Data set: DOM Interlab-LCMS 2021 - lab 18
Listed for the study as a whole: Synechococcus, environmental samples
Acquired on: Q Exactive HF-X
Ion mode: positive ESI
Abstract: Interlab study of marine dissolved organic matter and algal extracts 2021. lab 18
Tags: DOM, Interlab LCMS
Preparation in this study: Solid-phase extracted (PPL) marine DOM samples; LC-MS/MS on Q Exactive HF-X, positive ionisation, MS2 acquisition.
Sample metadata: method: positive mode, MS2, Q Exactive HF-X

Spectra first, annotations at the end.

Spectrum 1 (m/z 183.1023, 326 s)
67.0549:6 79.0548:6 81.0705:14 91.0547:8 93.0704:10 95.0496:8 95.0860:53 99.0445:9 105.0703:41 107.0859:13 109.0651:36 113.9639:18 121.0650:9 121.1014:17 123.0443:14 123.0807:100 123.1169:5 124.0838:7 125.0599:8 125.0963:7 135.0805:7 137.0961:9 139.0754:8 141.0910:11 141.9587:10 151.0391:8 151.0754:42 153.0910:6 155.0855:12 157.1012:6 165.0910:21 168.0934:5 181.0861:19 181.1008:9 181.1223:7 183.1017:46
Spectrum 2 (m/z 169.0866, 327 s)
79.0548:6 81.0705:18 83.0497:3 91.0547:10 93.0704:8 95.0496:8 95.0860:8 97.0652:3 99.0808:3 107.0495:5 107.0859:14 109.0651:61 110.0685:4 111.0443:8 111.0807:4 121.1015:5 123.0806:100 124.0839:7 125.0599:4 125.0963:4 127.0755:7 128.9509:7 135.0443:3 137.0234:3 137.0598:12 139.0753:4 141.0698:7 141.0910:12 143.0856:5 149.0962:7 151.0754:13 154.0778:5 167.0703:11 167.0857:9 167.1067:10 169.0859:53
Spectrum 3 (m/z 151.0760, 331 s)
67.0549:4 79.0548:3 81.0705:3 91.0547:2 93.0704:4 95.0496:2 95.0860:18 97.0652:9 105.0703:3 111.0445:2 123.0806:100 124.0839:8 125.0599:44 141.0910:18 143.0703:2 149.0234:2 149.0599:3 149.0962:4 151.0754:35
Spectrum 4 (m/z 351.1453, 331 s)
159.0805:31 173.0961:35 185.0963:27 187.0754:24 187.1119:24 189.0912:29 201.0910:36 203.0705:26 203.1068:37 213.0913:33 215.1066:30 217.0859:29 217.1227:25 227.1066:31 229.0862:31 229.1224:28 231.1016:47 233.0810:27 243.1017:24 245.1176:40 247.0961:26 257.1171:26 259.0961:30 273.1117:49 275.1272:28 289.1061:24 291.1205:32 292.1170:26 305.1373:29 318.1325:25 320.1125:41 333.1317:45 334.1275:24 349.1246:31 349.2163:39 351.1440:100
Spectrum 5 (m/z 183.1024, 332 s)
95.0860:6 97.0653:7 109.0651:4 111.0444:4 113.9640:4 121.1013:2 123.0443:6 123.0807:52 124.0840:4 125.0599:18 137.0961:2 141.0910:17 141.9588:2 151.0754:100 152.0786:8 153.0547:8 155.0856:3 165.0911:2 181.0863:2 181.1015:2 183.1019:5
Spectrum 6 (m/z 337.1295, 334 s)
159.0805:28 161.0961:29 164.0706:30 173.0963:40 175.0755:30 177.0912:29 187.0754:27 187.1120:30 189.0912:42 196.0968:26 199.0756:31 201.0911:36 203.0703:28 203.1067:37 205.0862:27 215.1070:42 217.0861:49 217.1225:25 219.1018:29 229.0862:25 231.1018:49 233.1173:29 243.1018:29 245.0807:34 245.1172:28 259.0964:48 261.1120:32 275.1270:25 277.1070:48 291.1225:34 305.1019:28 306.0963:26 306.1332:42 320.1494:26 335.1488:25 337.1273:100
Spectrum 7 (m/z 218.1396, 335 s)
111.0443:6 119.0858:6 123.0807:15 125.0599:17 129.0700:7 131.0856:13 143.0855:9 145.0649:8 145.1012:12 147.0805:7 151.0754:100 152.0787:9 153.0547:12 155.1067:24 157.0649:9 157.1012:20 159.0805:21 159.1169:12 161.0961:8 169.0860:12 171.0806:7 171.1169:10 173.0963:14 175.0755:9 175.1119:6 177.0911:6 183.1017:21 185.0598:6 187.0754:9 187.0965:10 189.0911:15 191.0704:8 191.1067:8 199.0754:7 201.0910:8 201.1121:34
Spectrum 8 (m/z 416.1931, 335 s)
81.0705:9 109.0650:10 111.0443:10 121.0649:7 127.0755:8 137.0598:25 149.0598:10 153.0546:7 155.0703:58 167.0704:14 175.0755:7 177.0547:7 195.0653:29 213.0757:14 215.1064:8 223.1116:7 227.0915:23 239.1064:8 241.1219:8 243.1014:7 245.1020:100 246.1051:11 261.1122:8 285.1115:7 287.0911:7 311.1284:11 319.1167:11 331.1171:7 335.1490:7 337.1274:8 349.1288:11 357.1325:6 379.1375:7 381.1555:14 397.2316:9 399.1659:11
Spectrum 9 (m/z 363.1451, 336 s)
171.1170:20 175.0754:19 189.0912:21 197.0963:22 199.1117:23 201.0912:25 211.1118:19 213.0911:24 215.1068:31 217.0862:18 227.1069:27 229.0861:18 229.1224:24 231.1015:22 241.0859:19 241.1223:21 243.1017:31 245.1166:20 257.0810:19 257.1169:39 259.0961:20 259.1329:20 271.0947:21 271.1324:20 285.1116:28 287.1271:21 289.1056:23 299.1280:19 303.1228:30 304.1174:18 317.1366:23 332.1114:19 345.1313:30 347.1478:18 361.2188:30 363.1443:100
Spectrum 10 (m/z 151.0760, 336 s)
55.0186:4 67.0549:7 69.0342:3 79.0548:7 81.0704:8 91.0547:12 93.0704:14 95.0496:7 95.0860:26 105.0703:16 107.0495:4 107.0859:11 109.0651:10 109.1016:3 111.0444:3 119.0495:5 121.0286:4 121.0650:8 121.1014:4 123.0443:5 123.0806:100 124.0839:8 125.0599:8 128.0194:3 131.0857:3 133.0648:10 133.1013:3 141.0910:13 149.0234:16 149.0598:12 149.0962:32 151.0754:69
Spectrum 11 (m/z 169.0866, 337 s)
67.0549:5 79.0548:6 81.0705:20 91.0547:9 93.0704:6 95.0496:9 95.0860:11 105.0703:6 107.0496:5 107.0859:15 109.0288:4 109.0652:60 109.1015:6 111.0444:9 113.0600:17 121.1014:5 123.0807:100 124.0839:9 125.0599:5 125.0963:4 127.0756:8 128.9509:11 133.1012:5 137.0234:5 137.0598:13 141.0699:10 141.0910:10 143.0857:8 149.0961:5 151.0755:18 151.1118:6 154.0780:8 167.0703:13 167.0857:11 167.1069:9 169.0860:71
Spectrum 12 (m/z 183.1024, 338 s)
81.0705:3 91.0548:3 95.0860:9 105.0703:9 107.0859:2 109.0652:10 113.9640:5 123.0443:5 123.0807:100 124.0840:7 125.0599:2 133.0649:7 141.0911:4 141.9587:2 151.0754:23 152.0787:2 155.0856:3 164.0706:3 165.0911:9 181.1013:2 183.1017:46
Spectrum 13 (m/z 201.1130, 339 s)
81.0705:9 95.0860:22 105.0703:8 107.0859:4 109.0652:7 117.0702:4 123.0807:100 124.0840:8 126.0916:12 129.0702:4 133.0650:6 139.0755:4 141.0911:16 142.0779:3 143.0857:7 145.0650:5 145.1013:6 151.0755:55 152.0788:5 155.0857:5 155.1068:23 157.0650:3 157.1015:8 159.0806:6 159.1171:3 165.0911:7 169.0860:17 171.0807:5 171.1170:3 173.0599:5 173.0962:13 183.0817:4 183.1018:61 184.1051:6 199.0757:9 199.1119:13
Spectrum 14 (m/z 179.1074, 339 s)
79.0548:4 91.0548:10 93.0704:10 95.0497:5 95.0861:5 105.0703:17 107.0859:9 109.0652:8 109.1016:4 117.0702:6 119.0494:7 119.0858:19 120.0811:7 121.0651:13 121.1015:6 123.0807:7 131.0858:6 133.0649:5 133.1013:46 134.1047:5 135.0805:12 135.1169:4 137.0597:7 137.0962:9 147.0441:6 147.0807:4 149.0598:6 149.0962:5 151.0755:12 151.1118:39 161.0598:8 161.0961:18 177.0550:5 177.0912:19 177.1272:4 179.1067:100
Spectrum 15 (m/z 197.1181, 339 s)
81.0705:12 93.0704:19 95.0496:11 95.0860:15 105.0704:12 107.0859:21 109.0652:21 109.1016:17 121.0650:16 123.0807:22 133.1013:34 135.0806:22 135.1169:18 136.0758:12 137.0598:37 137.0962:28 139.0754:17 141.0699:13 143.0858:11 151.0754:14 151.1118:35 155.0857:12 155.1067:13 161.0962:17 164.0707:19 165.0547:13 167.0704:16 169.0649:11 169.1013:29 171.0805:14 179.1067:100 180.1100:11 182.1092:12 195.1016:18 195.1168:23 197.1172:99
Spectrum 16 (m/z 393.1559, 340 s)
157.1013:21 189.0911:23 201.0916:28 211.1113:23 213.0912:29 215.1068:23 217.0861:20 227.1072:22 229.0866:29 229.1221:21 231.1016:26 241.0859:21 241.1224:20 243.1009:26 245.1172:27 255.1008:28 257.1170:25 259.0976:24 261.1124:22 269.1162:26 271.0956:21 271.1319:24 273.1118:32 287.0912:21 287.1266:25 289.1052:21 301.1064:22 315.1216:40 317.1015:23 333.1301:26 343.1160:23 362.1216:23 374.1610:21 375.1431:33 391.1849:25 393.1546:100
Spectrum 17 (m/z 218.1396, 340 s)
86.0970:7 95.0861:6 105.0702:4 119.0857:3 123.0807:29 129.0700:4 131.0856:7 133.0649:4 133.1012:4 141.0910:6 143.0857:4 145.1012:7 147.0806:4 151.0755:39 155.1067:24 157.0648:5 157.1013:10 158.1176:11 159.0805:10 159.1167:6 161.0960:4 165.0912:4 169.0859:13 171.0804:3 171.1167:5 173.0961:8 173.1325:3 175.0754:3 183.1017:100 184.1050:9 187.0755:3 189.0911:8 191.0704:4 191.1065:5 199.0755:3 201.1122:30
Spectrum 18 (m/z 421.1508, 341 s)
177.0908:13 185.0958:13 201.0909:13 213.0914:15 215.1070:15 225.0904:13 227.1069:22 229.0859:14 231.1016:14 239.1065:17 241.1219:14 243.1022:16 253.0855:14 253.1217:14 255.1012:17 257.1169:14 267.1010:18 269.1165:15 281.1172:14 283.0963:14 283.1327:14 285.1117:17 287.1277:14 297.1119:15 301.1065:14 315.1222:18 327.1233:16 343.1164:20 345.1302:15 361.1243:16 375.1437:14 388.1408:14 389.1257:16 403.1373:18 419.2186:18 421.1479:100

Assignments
1 (183.1023): Ion formula C10H15O3+; adduct and structure open.
Fragment ions: 183.1017 = C10H15O3+ (precursor); 165.0910 = C10H13O2+ loss of H2O; 153.0910 = C9H13O2+ loss of CH2O; 151.0754 = C9H11O2+ loss of CH4O; 141.0910 = C8H13O2+ loss of C2H2O; 139.0754 = C8H11O2+ loss of C2H4O; 137.0961 = C9H13O+ loss of CH2O2; 135.0805 = C9H11O+ loss of CH4O2; 125.0963 = C8H13O+ loss of C2H2O2; 125.0599 = C7H9O2+ loss of C3H6O; 123.0807 = C8H11O+ loss of C2H4O2; 123.0443 = C7H7O2+ loss of C3H8O; 121.1014 = C9H13+ loss of CH2O3; 121.0650 = C8H9O+ loss of C2H6O2; 109.0651 = C7H9O+ loss of C3H6O2; 107.0859 = C8H11+ loss of C2H4O3; 105.0703 = C8H9+ loss of C2H6O3; 99.0445 = C5H7O2+ loss of C5H8O; 95.0860 = C7H11+ loss of C3H4O3; 95.0496 = C6H7O+ loss of C4H8O2; 93.0704 = C7H9+ loss of C3H6O3; 91.0547 = C7H7+ loss of C3H8O3; 81.0705 = C6H9+ loss of C4H6O3; 79.0548 = C6H7+ loss of C4H8O3; 67.0549 = C5H7+ loss of C5H8O3
2 (169.0866): Ion formula C9H13O3+; adduct and structure open.
Fragment ions: 169.0859 = C9H13O3+ (precursor); 151.0754 = C9H11O2+ loss of H2O; 141.0910 = C8H13O2+ loss of CO; 137.0598 = C8H9O2+ loss of CH4O; 127.0755 = C7H11O2+ loss of C2H2O; 123.0806 = C8H11O+ loss of CH2O2; 111.0443 = C6H7O2+ loss of C3H6O; 109.0651 = C7H9O+ loss of C2H4O2; 107.0859 = C8H11+ loss of CH2O3; 107.0495 = C7H7O+ loss of C2H6O2; 95.0860 = C7H11+ loss of C2H2O3; 95.0496 = C6H7O+ loss of C3H6O2; 93.0704 = C7H9+ loss of C2H4O3; 91.0547 = C7H7+ loss of C2H6O3; 81.0705 = C6H9+ loss of C3H4O3; 79.0548 = C6H7+ loss of C3H6O3
3 (151.0760): Ion formula C9H11O2+; adduct and structure open.
Fragment ions: 151.0754 = C9H11O2+ (precursor); 125.0599 = C7H9O2+ loss of C2H2; 123.0806 = C8H11O+ loss of CO; 97.0652 = C6H9O+ loss of C3H2O; 95.0860 = C7H11+ loss of C2O2; 93.0704 = C7H9+ loss of C2H2O2; 67.0549 = C5H7+ loss of C4H4O2
4 (351.1453): Ion C18H23O7+, likely [M+H]+ of C18H22O7; structure open.
Fragment ions: 351.1440 = C18H23O7+ (precursor); 305.1373 = C17H21O5+ loss of CH2O2; 289.1061 = C16H17O5+ loss of C2H6O2; 275.1272 = C16H19O4+ loss of C2H4O3; 273.1117 = C16H17O4+ loss of C2H6O3; 259.0961 = C15H15O4+ loss of C3H8O3; 257.1171 = C16H17O3+ loss of C2H6O4; 247.0961 = C14H15O4+ loss of C4H8O3; 245.1176 = C15H17O3+ loss of C3H6O4; 243.1017 = C15H15O3+ loss of C3H8O4; 233.0810 = C13H13O4+ loss of C5H10O3; 231.1016 = C14H15O3+ loss of C4H8O4; 229.1224 = C15H17O2+ loss of C3H6O5; 229.0862 = C14H13O3+ loss of C4H10O4; 227.1066 = C15H15O2+ loss of C3H8O5; 217.1227 = C14H17O2+ loss of C4H6O5; 217.0859 = C13H13O3+ loss of C5H10O4; 215.1066 = C14H15O2+ loss of C4H8O5; 213.0913 = C14H13O2+ loss of C4H10O5; 203.1068 = C13H15O2+ loss of C5H8O5; 203.0705 = C12H11O3+ loss of C6H12O4; 201.0910 = C13H13O2+ loss of C5H10O5; 189.0912 = C12H13O2+ loss of C6H10O5; 187.1119 = C13H15O+ loss of C5H8O6; 187.0754 = C12H11O2+ loss of C6H12O5; 185.0963 = C13H13O+ loss of C5H10O6; 173.0961 = C12H13O+ loss of C6H10O6; 159.0805 = C11H11O+ loss of C7H12O6
5 (183.1024): Ion formula C10H15O3+; adduct and structure open.
Fragment ions: 183.1019 = C10H15O3+ (precursor); 153.0547 = C8H9O3+ loss of C2H6; 151.0754 = C9H11O2+ loss of CH4O; 141.0910 = C8H13O2+ loss of C2H2O; 125.0599 = C7H9O2+ loss of C3H6O; 123.0807 = C8H11O+ loss of C2H4O2; 123.0443 = C7H7O2+ loss of C3H8O; 111.0444 = C6H7O2+ loss of C4H8O; 97.0653 = C6H9O+ loss of C4H6O2; 95.0860 = C7H11+ loss of C3H4O3
6 (337.1295): Ion formula C17H21O7+; adduct and structure open.
Fragment ions: 337.1273 = C17H21O7+ (precursor); 305.1019 = C16H17O6+ loss of CH4O; 291.1225 = C16H19O5+ loss of CH2O2; 277.1070 = C15H17O5+ loss of C2H4O2; 275.1270 = C16H19O4+ loss of CH2O3; 261.1120 = C15H17O4+ loss of C2H4O3; 259.0964 = C15H15O4+ loss of C2H6O3; 245.1172 = C15H17O3+ loss of C2H4O4; 245.0807 = C14H13O4+ loss of C3H8O3; 243.1018 = C15H15O3+ loss of C2H6O4; 233.1173 = C14H17O3+ loss of C3H4O4; 231.1018 = C14H15O3+ loss of C3H6O4; 229.0862 = C14H13O3+ loss of C3H8O4; 219.1018 = C13H15O3+ loss of C4H6O4; 217.1225 = C14H17O2+ loss of C3H4O5; 217.0861 = C13H13O3+ loss of C4H8O4; 215.1070 = C14H15O2+ loss of C3H6O5; 205.0862 = C12H13O3+ loss of C5H8O4; 203.1067 = C13H15O2+ loss of C4H6O5; 203.0703 = C12H11O3+ loss of C5H10O4; 201.0911 = C13H13O2+ loss of C4H8O5; 199.0756 = C13H11O2+ loss of C4H10O5; 189.0912 = C12H13O2+ loss of C5H8O5; 187.1120 = C13H15O+ loss of C4H6O6; 187.0754 = C12H11O2+ loss of C5H10O5; 177.0912 = C11H13O2+ loss of C6H8O5; 175.0755 = C11H11O2+ loss of C6H10O5; 173.0963 = C12H13O+ loss of C5H8O6; 161.0961 = C11H13O+ loss of C6H8O6; 159.0805 = C11H11O+ loss of C6H10O6
7 (218.1396): Ion formula C10H20NO4+; adduct and structure open.
Fragment ions: 201.1121 = C10H17O4+ loss of NH3; 187.0965 = C9H15O4+ loss of CH5N; 183.1017 = C10H15O3+ loss of H2O + NH3; 169.0860 = C9H13O3+ loss of CH7NO; 155.1067 = C9H15O2+ loss of CH5NO2; 151.0754 = C9H11O2+ loss of CH9NO2; 147.0805 = C10H11O+ loss of H9NO3; 129.0700 = C10H9+ loss of H11NO4; 125.0599 = C7H9O2+ loss of C3H11NO2; 123.0807 = C8H11O+ loss of C2H9NO3; 119.0858 = C9H11+ loss of CH9NO4; 111.0443 = C6H7O2+ loss of C4H13NO2
8 (416.1931): Ion C19H30NO9+, likely [M+NH4]+ of C19H26O9; structure open.
Fragment ions: 399.1659 = C19H27O9+ loss of NH3; 381.1555 = C19H25O8+ loss of H2O + NH3; 349.1288 = C18H21O7+ loss of CH9NO2; 337.1274 = C17H21O7+ loss of C2H9NO2; 335.1490 = C18H23O6+ loss of CH7NO3; 331.1171 = C18H19O6+ loss of CH11NO3; 319.1167 = C17H19O6+ loss of C2H11NO3; 287.0911 = C16H15O5+ loss of C3H15NO4; 285.1115 = C17H17O4+ loss of C2H13NO5; 245.1020 = C11H17O6+ loss of C8H13NO3; 241.1219 = C16H17O2+ loss of C3H13NO7; 239.1064 = C16H15O2+ loss of C3H15NO7; 227.0915 = C11H15O5+ loss of C8H15NO4; 223.1116 = C16H15O+ loss of C3H15NO8; 215.1064 = C14H15O2+; 213.0757 = C10H13O5+; 195.0653 = C10H11O4+; 177.0547 = C10H9O3+; 175.0755 = C11H11O2+; 167.0704 = C9H11O3+; 155.0703 = C8H11O3+; 153.0546 = C8H9O3+; 149.0598 = C9H9O2+; 137.0598 = C8H9O2+; 127.0755 = C7H11O2+; 121.0649 = C8H9O+; 111.0443 = C6H7O2+; 109.0650 = C7H9O+; 81.0705 = C6H9+
9 (363.1451): Ion C19H23O7+, likely [M+H]+ of C19H22O7; structure open.
Fragment ions: 363.1443 = C19H23O7+ (precursor); 303.1228 = C17H19O5+ loss of C2H4O2; 299.1280 = C18H19O4+ loss of CH2O2 + H2O; 287.1271 = C17H19O4+ loss of C2H4O3; 285.1116 = C17H17O4+ loss of C2H6O3; 271.1324 = C17H19O3+ loss of C2H4O4; 259.1329 = C16H19O3+ loss of C3H4O4; 259.0961 = C15H15O4+ loss of C4H8O3; 257.1169 = C16H17O3+ loss of C3H6O4; 257.0810 = C15H13O4+ loss of C4H10O3; 245.1166 = C15H17O3+ loss of C4H6O4; 243.1017 = C15H15O3+ loss of C4H8O4; 241.1223 = C16H17O2+ loss of C3H6O5; 241.0859 = C15H13O3+ loss of C4H10O4; 231.1015 = C14H15O3+ loss of C5H8O4; 229.1224 = C15H17O2+ loss of C4H6O5; 229.0861 = C14H13O3+ loss of C5H10O4; 227.1069 = C15H15O2+ loss of C4H8O5; 217.0862 = C13H13O3+ loss of C6H10O4; 215.1068 = C14H15O2+ loss of C5H8O5; 213.0911 = C14H13O2+ loss of C5H10O5; 211.1118 = C15H15O+ loss of C4H8O6; 201.0912 = C13H13O2+ loss of C6H10O5; 199.1117 = C14H15O+ loss of C5H8O6; 197.0963 = C14H13O+ loss of C5H10O6; 189.0912 = C12H13O2+ loss of C7H10O5; 175.0754 = C11H11O2+ loss of C8H12O5; 171.1170 = C13H15+ loss of C6H8O7
Possible structures for C19H22O7 [M+H]+ (probability): 0.14 Nagilactone C, CC(C)c1oc(=O)cc2c1C(O)C1OC(=O)C3(C)C(O)C4OC4C2(C)C13; 0.86 other
10 (151.0760): Ion formula C9H11O2+; adduct and structure open.
Fragment ions: 151.0754 = C9H11O2+ (precursor); 133.0648 = C9H9O+ loss of H2O; 125.0599 = C7H9O2+ loss of C2H2; 123.0806 = C8H11O+ loss of CO; 123.0443 = C7H7O2+ loss of C2H4; 121.0650 = C8H9O+ loss of CH2O; 121.0286 = C7H5O2+ loss of C2H6; 119.0495 = C8H7O+ loss of CH4O; 109.0651 = C7H9O+ loss of C2H2O; 107.0859 = C8H11+ loss of CO2; 105.0703 = C8H9+ loss of CH2O2; 95.0860 = C7H11+ loss of C2O2; 95.0496 = C6H7O+ loss of C3H4O; 93.0704 = C7H9+ loss of C2H2O2; 91.0547 = C7H7+ loss of C2H4O2; 81.0704 = C6H9+ loss of C3H2O2; 79.0548 = C6H7+ loss of C3H4O2; 67.0549 = C5H7+ loss of C4H4O2
11 (169.0866): Ion formula C9H13O3+; adduct and structure open.
Fragment ions: 169.0860 = C9H13O3+ (precursor); 151.0755 = C9H11O2+ loss of H2O; 141.0910 = C8H13O2+ loss of CO; 137.0598 = C8H9O2+ loss of CH4O; 127.0756 = C7H11O2+ loss of C2H2O; 125.0963 = C8H13O+ loss of CO2; 125.0599 = C7H9O2+ loss of C2H4O; 123.0807 = C8H11O+ loss of CH2O2; 113.0600 = C6H9O2+ loss of C3H4O; 111.0444 = C6H7O2+ loss of C3H6O; 109.0652 = C7H9O+ loss of C2H4O2; 109.0288 = C6H5O2+ loss of C3H8O; 107.0859 = C8H11+ loss of CH2O3; 107.0496 = C7H7O+ loss of C2H6O2; 105.0703 = C8H9+ loss of CH2O2 + H2O; 95.0860 = C7H11+ loss of C2H2O3; 95.0496 = C6H7O+ loss of C3H6O2; 93.0704 = C7H9+ loss of C2H4O3; 91.0547 = C7H7+ loss of C2H6O3; 81.0705 = C6H9+ loss of C3H4O3; 79.0548 = C6H7+ loss of C3H6O3; 67.0549 = C5H7+ loss of C4H6O3
12 (183.1024): Ion formula C10H15O3+; adduct and structure open. Possibly formed in the source.
Fragment ions: 183.1017 = C10H15O3+ (precursor); 165.0911 = C10H13O2+ loss of H2O; 151.0754 = C9H11O2+ loss of CH4O; 133.0649 = C9H9O+ loss of CH6O2; 123.0807 = C8H11O+ loss of C2H4O2; 123.0443 = C7H7O2+ loss of C3H8O; 109.0652 = C7H9O+ loss of C3H6O2; 105.0703 = C8H9+ loss of C2H6O3; 95.0860 = C7H11+ loss of C3H4O3
13 (201.1130): Ion formula C10H17O4+; adduct and structure open.
Fragment ions: 183.1018 = C10H15O3+ loss of H2O; 169.0860 = C9H13O3+ loss of CH4O; 165.0911 = C10H13O2+ loss of 2 H2O; 155.1068 = C9H15O2+ loss of CH2O2; 151.0755 = C9H11O2+ loss of CH6O2; 141.0911 = C8H13O2+ loss of C2H4O2; 139.0755 = C8H11O2+ loss of C2H6O2; 133.0650 = C9H9O+ loss of CH8O3; 123.0807 = C8H11O+ loss of C2H6O3; 109.0652 = C7H9O+ loss of C3H8O3; 107.0859 = C8H11+ loss of C2H6O4; 105.0703 = C8H9+ loss of C2H8O4; 95.0860 = C7H11+ loss of C3H6O4; 81.0705 = C6H9+ loss of C4H8O4
14 (179.1074): Formula only (level 4): ion C11H15O2+; adduct uncertain. Co-elutes with 15, which gives this ion as a fragment: possibly formed in the source.
Fragment ions: 179.1067 = C11H15O2+ (precursor); 161.0961 = C11H13O+ loss of H2O; 151.1118 = C10H15O+ loss of CO; 151.0755 = C9H11O2+ loss of C2H4; 149.0962 = C10H13O+ loss of CH2O; 149.0598 = C9H9O2+ loss of C2H6; 147.0807 = C10H11O+ loss of CH4O; 137.0962 = C9H13O+ loss of C2H2O; 137.0597 = C8H9O2+ loss of C3H6; 135.1169 = C10H15+ loss of CO2; 135.0805 = C9H11O+ loss of C2H4O; 133.1013 = C10H13+ loss of CH2O2; 133.0649 = C9H9O+ loss of C2H6O; 131.0858 = C10H11+ loss of CH4O2; 123.0807 = C8H11O+ loss of C3H4O; 121.1015 = C9H13+ loss of C2H2O2; 121.0651 = C8H9O+ loss of C3H6O; 119.0858 = C9H11+ loss of C2H4O2; 119.0494 = C8H7O+ loss of C3H8O; 117.0702 = C9H9+ loss of C2H6O2; 109.1016 = C8H13+ loss of C3H2O2; 109.0652 = C7H9O+ loss of C4H6O; 107.0859 = C8H11+ loss of C3H4O2; 105.0703 = C8H9+ loss of C3H6O2; 95.0861 = C7H11+ loss of C4H4O2; 95.0497 = C6H7O+ loss of C5H8O; 93.0704 = C7H9+ loss of C4H6O2; 91.0548 = C7H7+ loss of C4H8O2; 79.0548 = C6H7+ loss of C5H8O2
15 (197.1181): Ion formula C11H17O3+; adduct and structure open.
Fragment ions: 197.1172 = C11H17O3+ (precursor); 179.1067 = C11H15O2+ loss of H2O; 167.0704 = C9H11O3+ loss of C2H6; 161.0962 = C11H13O+ loss of 2 H2O; 155.1067 = C9H15O2+ loss of C2H2O; 151.1118 = C10H15O+ loss of CH2O2; 151.0754 = C9H11O2+ loss of C2H6O; 143.0858 = C11H11+ loss of 3 H2O; 139.0754 = C8H11O2+ loss of C3H6O; 137.0962 = C9H13O+ loss of C2H4O2; 137.0598 = C8H9O2+ loss of C3H8O; 135.1169 = C10H15+ loss of CH2O3; 135.0806 = C9H11O+ loss of C2H6O2; 133.1013 = C10H13+ loss of CH2O2 + H2O; 123.0807 = C8H11O+ loss of C3H6O2; 121.0650 = C8H9O+ loss of C3H8O2; 109.1016 = C8H13+ loss of C3H4O3; 109.0652 = C7H9O+ loss of C4H8O2; 107.0859 = C8H11+ loss of C3H6O3; 105.0704 = C8H9+ loss of C3H8O3; 95.0860 = C7H11+ loss of C4H6O3; 95.0496 = C6H7O+ loss of C5H10O2; 93.0704 = C7H9+ loss of C4H8O3; 81.0705 = C6H9+ loss of C5H8O3
16 (393.1559): Ion formula C20H25O8+; adduct and structure open.
Fragment ions: 393.1546 = C20H25O8+ (precursor); 375.1431 = C20H23O7+ loss of H2O; 317.1015 = C17H17O6+ loss of C3H8O2; 315.1216 = C18H19O5+ loss of C2H6O3; 301.1064 = C17H17O5+ loss of C3H8O3; 287.0912 = C16H15O5+ loss of C4H10O3; 273.1118 = C16H17O4+ loss of C4H8O4; 271.1319 = C17H19O3+ loss of C3H6O5; 271.0956 = C16H15O4+ loss of C4H10O4; 269.1162 = C17H17O3+ loss of C3H8O5; 261.1124 = C15H17O4+ loss of C5H8O4; 259.0976 = C15H15O4+ loss of C5H10O4; 257.1170 = C16H17O3+ loss of C4H8O5; 255.1008 = C16H15O3+ loss of C4H10O5; 245.1172 = C15H17O3+ loss of C5H8O5; 243.1009 = C15H15O3+ loss of C5H10O5; 241.1224 = C16H17O2+ loss of C4H8O6; 241.0859 = C15H13O3+ loss of C5H12O5; 231.1016 = C14H15O3+ loss of C6H10O5; 229.1221 = C15H17O2+ loss of C5H8O6; 229.0866 = C14H13O3+ loss of C6H12O5; 227.1072 = C15H15O2+ loss of C5H10O6; 217.0861 = C13H13O3+ loss of C7H12O5; 215.1068 = C14H15O2+ loss of C6H10O6; 213.0912 = C14H13O2+ loss of C6H12O6; 211.1113 = C15H15O+ loss of C5H10O7; 201.0916 = C13H13O2+ loss of C7H12O6; 189.0911 = C12H13O2+; 157.1013 = C12H13+
17 (218.1396): Ion C10H20NO4+, likely [M+NH4]+ of C10H16O4; structure open.
Fragment ions: 201.1122 = C10H17O4+ loss of NH3; 183.1017 = C10H15O3+ loss of H2O + NH3; 169.0859 = C9H13O3+ loss of CH7NO; 158.1176 = C8H16NO2+ loss of C2H4O2; 155.1067 = C9H15O2+ loss of CH5NO2; 151.0755 = C9H11O2+ loss of CH9NO2; 147.0806 = C10H11O+ loss of H9NO3; 141.0910 = C8H13O2+ loss of C2H7NO2; 129.0700 = C10H9+ loss of H11NO4; 123.0807 = C8H11O+ loss of C2H9NO3; 95.0861 = C7H11+ loss of C3H9NO4
Possible structures for C10H16O4 [M+NH4]+ (probability): 0.10 methyl 5-(5-oxooxolan-2-yl)pentanoate, COC(=O)CCCCC1CCC(=O)O1; 0.90 other
18 (421.1508): Ion C21H25O9+, likely [M+H]+ of C21H24O9; structure open.
Fragment ions: 421.1479 = C21H25O9+ (precursor); 403.1373 = C21H23O8+ loss of H2O; 389.1257 = C20H21O8+ loss of CH4O; 375.1437 = C20H23O7+ loss of CH2O2; 343.1164 = C19H19O6+ loss of C2H6O3; 327.1233 = C19H19O5+ loss of C2H6O4; 315.1222 = C18H19O5+ loss of C3H6O4; 301.1065 = C17H17O5+ loss of C4H8O4; 297.1119 = C18H17O4+ loss of C3H8O5; 287.1277 = C17H19O4+ loss of C4H6O5; 285.1117 = C17H17O4+ loss of C4H8O5; 283.1327 = C18H19O3+ loss of C3H6O6; 283.0963 = C17H15O4+ loss of C4H10O5; 281.1172 = C18H17O3+ loss of C3H8O6; 269.1165 = C17H17O3+ loss of C4H8O6; 267.1010 = C17H15O3+ loss of C4H10O6; 257.1169 = C16H17O3+ loss of C5H8O6; 255.1012 = C16H15O3+ loss of C5H10O6; 253.1217 = C17H17O2+ loss of C4H8O7; 253.0855 = C16H13O3+ loss of C5H12O6; 243.1022 = C15H15O3+ loss of C6H10O6; 241.1219 = C16H17O2+ loss of C5H8O7; 239.1065 = C16H15O2+ loss of C5H10O7; 231.1016 = C14H15O3+ loss of C7H10O6; 229.0859 = C14H13O3+ loss of C7H12O6; 227.1069 = C15H15O2+ loss of C6H10O7; 225.0904 = C15H13O2+ loss of C6H12O7; 215.1070 = C14H15O2+; 213.0914 = C14H13O2+; 201.0909 = C13H13O2+; 185.0958 = C13H13O+; 177.0908 = C11H13O2+
Possible structures for C21H24O9 [M+H]+ (probability): 0.13 Wortmannine C, COCC1OC(=O)C2C(O)OC(=O)C23C(=O)C2=C(C(O)CC4(C)C(=O)CCC24)C13C; 0.87 other
